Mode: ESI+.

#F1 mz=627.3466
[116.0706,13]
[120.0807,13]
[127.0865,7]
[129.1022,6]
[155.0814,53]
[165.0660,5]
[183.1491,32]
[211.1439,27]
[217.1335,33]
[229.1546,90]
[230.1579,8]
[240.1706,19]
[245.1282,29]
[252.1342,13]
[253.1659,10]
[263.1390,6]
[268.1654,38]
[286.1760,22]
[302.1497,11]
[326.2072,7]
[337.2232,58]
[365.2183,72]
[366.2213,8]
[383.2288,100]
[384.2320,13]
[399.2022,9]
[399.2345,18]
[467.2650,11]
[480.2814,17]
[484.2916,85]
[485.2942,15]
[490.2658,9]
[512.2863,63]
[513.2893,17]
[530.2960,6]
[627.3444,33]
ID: Ion C32H47N6O7+, likely [M+H]+ of C32H46N6O7; structure open. Likely class: Polypeptides. Estimated probability 0.91. RT = 3.3 min.
Ranked candidates for C32H46N6O7 [M+H]+: Isoleucine, L-prolyl-phenylalanyl-prolylglycyl-prolyl-, CCC(C)C(NC(=O)C1CCCN1C(=O)CNC(=O)C1CCCN1C(=O)C(Cc1ccccc1)NC(=O)C1CCCN1)C(=O)O: 0.12 | CC(C)CC(NC(=O)C1CCCN1C(=O)CNC(=O)C1CCCN1C(=O)C(N)Cc1ccccc1)C(=O)N1CCCC1C(=O)O (in silico): 0.03 | other: 0.85
Annotated peaks: m/z 116.0706 C5H10NO2+ | m/z 120.0807 C8H10N+ | m/z 127.0865 C6H11N2O+ | m/z 129.1022 C6H13N2O+ | m/z 155.0814 C7H11N2O2+ | m/z 165.0660 C8H9N2O2+ | m/z 183.1491 C10H19N2O+ | m/z 211.1439 C11H19N2O2+ | m/z 217.1335 C13H17N2O+ | m/z 229.1546 C11H21N2O3+ | m/z 240.1706 C12H22N3O2+ | m/z 245.1282 C14H17N2O2+ | m/z 252.1342 C12H18N3O3+ | m/z 263.1390 C14H19N2O3+ | m/z 268.1654 C13H22N3O3+ | m/z 286.1760 C13H24N3O4+ | m/z 302.1497 C16H20N3O3+ | m/z 326.2072 C16H28N3O4+ | m/z 365.2183 C18H29N4O4+ | m/z 383.2288 C18H31N4O5+ | m/z 399.2022 C21H27N4O4+ | m/z 399.2345 C17H31N6O5+ | m/z 467.2650 C26H35N4O4+ | m/z 480.2814 C23H38N5O6+ | m/z 484.2916 C26H38N5O4+ | m/z 490.2658 C24H36N5O6+ | m/z 512.2863 C27H38N5O5+ | m/z 530.2960 C27H40N5O6+ (C5H7NO lost) | m/z 627.3444 C32H47N6O7+ (precursor)

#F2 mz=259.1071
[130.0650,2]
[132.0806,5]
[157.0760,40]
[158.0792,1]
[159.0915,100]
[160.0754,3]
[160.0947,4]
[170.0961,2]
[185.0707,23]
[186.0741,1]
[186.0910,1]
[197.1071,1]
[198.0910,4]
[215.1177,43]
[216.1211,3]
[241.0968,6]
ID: Ion C14H15N2O3+, likely [M+H]+ of C14H14N2O3; structure open. Estimated probability 0.97. RT = 3.2 min.
Annotated peaks: m/z 132.0806 C9H10N+ | m/z 157.0760 C10H9N2+ | m/z 159.0915 C10H11N2+ | m/z 185.0707 C11H9N2O+ (C3H6O2 lost) | m/z 198.0910 C13H12NO+ (CH3NO2 lost) | m/z 215.1177 C13H15N2O+ (CO2 lost) | m/z 241.0968 C14H13N2O2+ (H2O lost)

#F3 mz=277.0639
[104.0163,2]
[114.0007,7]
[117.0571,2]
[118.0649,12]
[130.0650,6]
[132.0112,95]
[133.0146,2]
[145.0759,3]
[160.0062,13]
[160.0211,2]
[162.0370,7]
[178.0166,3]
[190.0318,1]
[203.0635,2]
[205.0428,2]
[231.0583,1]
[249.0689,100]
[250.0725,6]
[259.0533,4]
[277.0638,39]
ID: The ion is C13H13N2O3S+. Estimated probability 0.99. RT = 3.3 min.
Annotated peaks: m/z 114.0007 C4H4NOS+ | m/z 118.0649 C8H8N+ | m/z 130.0650 C9H8N+ | m/z 132.0112 C4H6NO2S+ | m/z 160.0062 C5H6NO3S+ | m/z 162.0370 C9H8NS+ | m/z 249.0689 C12H13N2O2S+ (CO lost) | m/z 277.0638 C13H13N2O3S+ (precursor)

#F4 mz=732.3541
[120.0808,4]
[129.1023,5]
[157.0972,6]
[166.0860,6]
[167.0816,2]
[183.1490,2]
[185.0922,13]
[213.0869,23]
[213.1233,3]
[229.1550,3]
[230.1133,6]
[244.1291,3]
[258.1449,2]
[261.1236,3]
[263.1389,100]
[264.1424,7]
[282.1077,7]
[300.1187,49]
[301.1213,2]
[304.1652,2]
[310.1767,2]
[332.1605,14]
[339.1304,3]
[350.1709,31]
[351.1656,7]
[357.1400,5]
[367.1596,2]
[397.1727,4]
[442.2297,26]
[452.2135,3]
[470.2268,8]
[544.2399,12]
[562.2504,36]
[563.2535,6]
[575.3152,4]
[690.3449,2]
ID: Ion C34H50N7O11+, likely [M+H]+ of C34H49N7O11; structure open. Estimated probability 0.97. RT = 3.3 min.
Annotated peaks: m/z 120.0808 C8H10N+ | m/z 129.1023 C6H13N2O+ | m/z 157.0972 C7H13N2O2+ | m/z 166.0860 C9H12NO2+ | m/z 185.0922 C8H13N2O3+ | m/z 213.0869 C9H13N2O4+ | m/z 230.1133 C9H16N3O4+ | m/z 263.1389 C14H19N2O3+ | m/z 282.1077 C12H16N3O5+ | m/z 544.2399 C26H34N5O8+ | m/z 562.2504 C26H36N5O9+

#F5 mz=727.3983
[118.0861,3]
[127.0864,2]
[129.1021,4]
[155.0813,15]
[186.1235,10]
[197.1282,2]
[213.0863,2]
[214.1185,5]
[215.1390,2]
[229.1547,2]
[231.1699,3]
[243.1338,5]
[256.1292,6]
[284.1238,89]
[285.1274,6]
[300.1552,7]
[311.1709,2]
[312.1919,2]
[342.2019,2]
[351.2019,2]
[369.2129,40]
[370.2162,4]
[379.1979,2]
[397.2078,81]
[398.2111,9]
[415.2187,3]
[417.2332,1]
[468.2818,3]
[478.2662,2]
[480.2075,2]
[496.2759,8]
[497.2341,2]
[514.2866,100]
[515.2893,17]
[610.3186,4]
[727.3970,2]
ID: Ion C32H55N8O11+, likely [M+H]+ of C32H54N8O11; structure open. Likely class: Carboxylic acids and derivatives. Estimated probability 0.93. RT = 2.7 min.
Ranked candidates for C32H54N8O11 [M+H]+: CCC(C)C(NC(=O)C(CCC(=O)O)NC(=O)CNC(=O)C1CCCN1C(=O)C(NC(=O)C(N)CC(N)=O)C(C)C)C(=O)NC(C(=O)O)C(C)C (in silico): 0.08 | CC(C)CC(NC(=O)C(CCC(=O)O)NC(=O)CNC(=O)C1CCCN1C(=O)C(NC(=O)C(N)CC(N)=O)C(C)C)C(=O)NC(C(=O)O)C(C)C (in silico): 0.03 | other: 0.89
Annotated peaks: m/z 155.0813 C7H11N2O2+ | m/z 186.1235 C8H16N3O2+ | m/z 214.1185 C9H16N3O3+ | m/z 243.1338 C11H19N2O4+ | m/z 284.1238 C12H18N3O5+ | m/z 514.2866 C23H40N5O8+ | m/z 727.3970 C32H55N8O11+ (precursor)

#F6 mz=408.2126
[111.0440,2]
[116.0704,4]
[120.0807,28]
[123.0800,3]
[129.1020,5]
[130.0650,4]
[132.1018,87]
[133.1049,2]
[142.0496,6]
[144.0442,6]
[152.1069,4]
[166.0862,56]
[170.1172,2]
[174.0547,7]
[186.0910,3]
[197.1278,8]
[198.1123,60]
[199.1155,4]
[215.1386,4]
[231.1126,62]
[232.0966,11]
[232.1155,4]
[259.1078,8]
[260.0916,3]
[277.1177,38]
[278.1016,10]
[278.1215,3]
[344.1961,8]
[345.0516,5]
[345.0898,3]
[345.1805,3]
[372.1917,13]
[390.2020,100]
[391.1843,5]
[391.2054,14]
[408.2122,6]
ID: Ion C20H30N3O6+, likely [M+H]+ of C20H29N3O6; structure open. Likely class: Carboxylic acids and derivatives. Estimated probability 0.99. RT = 3.2 min.
Ranked candidates for C20H29N3O6 [M+H]+: CC(C)CC(NC(=O)CCC(N)C(=O)NC(Cc1ccccc1)C(=O)O)C(=O)O (in silico): 0.09 | CCC(C)C(NC(=O)CCC(N)C(=O)O)C(=O)NC(Cc1ccccc1)C(=O)O: 0.06 | other: 0.85
Annotated peaks: m/z 116.0704 C5H10NO2+ | m/z 120.0807 C8H10N+ | m/z 129.1020 C6H13N2O+ | m/z 130.0650 C9H8N+ | m/z 132.1018 C6H14NO2+ | m/z 142.0496 C6H8NO3+ | m/z 144.0442 C9H6NO+ | m/z 152.1069 C9H14NO+ | m/z 166.0862 C9H12NO2+ | m/z 174.0547 C10H8NO2+ | m/z 197.1278 C10H17N2O2+ | m/z 198.1123 C10H16NO3+ | m/z 215.1386 C10H19N2O3+ | m/z 231.1126 C13H15N2O2+ | m/z 232.0966 C13H14NO3+ | m/z 259.1078 C14H15N2O3+ | m/z 277.1177 C14H17N2O4+ | m/z 278.1016 C14H16NO5+ | m/z 344.1961 C19H26N3O3+ (CH2O2 + H2O lost) | m/z 372.1917 C20H26N3O4+ (2 H2O lost) | m/z 390.2020 C20H28N3O5+ (H2O lost) | m/z 391.1843 C20H27N2O6+ (NH3 lost) | m/z 408.2122 C20H30N3O6+ (precursor)

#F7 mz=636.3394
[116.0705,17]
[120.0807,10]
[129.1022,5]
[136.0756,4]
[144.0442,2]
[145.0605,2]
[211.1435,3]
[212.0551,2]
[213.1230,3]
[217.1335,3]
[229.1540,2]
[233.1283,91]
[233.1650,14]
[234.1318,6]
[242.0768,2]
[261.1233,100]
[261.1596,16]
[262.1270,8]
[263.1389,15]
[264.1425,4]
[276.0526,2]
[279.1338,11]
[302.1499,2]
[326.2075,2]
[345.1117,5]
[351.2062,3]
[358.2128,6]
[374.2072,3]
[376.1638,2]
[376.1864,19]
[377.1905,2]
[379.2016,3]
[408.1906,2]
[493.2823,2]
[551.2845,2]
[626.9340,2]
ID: Ion C34H46N5O7+, likely [M+H]+ of C34H45N5O7; structure open. Estimated probability 0.98. RT = 3.4 min.
Ranked candidates for C34H45N5O7 [M+H]+: CCC(C)C(NC(=O)C(N)Cc1ccccc1)C(=O)N1CCCC1C(=O)NC(Cc1ccc(O)cc1)C(=O)N1CCCC1C(=O)O (in silico): 0.07 | CC(C)CC(NC(=O)C(N)Cc1ccccc1)C(=O)N1CCCC1C(=O)NC(Cc1ccc(O)cc1)C(=O)N1CCCC1C(=O)O (in silico): 0.05 | other: 0.88
Annotated peaks: m/z 116.0705 C5H10NO2+ | m/z 120.0807 C8H10N+ | m/z 129.1022 C6H13N2O+ | m/z 136.0756 C8H10NO+ | m/z 233.1283 C13H17N2O2+ | m/z 233.1650 C14H21N2O+ | m/z 261.1233 C14H17N2O3+ | m/z 261.1596 C15H21N2O2+ | m/z 263.1389 C14H19N2O3+ | m/z 279.1338 C14H19N2O4+ | m/z 358.2128 C20H28N3O3+ | m/z 376.1864 C19H26N3O5+

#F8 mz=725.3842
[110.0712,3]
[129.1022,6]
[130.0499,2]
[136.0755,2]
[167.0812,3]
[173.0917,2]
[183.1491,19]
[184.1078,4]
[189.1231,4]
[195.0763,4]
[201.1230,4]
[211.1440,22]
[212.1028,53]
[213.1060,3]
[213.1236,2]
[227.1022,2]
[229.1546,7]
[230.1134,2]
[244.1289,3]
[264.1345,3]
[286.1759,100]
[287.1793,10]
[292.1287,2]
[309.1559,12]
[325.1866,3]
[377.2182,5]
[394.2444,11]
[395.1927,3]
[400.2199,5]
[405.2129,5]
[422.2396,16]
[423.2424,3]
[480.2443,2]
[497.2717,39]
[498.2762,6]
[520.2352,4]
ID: Ion C32H53N8O11+, likely [M+H]+ of C32H52N8O11; structure open. Likely class: Polypeptides. Estimated probability 0.94. RT = 2.8 min.
Annotated peaks: m/z 129.1022 C6H13N2O+ | m/z 183.1491 C10H19N2O+ | m/z 184.1078 C8H14N3O2+ | m/z 189.1231 C8H17N2O3+ | m/z 195.0763 C9H11N2O3+ | m/z 211.1440 C11H19N2O2+ | m/z 212.1028 C9H14N3O3+ | m/z 229.1546 C11H21N2O3+

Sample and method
Organism: Streptomyces sp.
Instrument: Q Exactive
Sample: method: C18 reversed phase, positive mode DDA, Q Exactive; medium: ISP-2 agar; material: culture extract; time: 14 days; extract: methanol
Study: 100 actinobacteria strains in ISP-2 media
